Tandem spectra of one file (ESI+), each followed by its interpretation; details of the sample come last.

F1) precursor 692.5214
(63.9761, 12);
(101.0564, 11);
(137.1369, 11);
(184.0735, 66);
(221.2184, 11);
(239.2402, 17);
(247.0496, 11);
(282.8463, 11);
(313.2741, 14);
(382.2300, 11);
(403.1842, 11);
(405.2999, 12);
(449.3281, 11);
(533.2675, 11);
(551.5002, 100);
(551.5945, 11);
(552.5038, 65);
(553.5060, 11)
Composition C37H75NO8P+; not identified further. Retention 531 s.

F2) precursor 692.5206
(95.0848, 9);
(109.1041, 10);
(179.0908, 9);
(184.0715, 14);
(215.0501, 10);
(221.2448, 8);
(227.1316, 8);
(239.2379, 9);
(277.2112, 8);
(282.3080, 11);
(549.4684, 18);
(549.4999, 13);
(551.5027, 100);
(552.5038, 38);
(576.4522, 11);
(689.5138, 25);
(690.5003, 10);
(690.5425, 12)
Assigned ions: 576.4522 C35H63NO3P+, 551.5027 C35H67O4+, 549.4999 C32H70O4P+, 239.2379 C16H31O+, 179.0908 C7H15O5+, 95.0848 C7H11+. Composition C37H75NO8P+; not identified further. Retention 608 s.

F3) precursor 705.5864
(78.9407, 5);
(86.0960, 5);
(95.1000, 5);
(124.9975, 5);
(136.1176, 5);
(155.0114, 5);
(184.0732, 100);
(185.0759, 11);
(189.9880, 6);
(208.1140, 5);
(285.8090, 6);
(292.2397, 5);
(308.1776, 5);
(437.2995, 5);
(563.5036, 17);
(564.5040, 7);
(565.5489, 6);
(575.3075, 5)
Fragments are those of a sphingomyelin. Mass fits SM 34:0;O2, C39H81N2O6P, as [M+H]+. Sum composition; the individual chains are not resolved. Retention 553 s.

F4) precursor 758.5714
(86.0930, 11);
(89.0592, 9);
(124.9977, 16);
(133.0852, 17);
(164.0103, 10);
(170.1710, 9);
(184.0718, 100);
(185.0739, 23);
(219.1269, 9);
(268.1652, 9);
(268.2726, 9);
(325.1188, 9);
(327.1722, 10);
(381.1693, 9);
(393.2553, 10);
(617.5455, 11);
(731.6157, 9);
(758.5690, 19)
Composition C42H81NO8P+; not identified further. Retention 527 s.

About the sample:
Species: Pseudomonas aeruginosa
Instrument: maXis
Sample metadata: treatment: bicarbonate; strain: PACF09
Data set: Bicarbonate and Pseudomonas 3D
Tags: 3D Microbial culture
MassIVE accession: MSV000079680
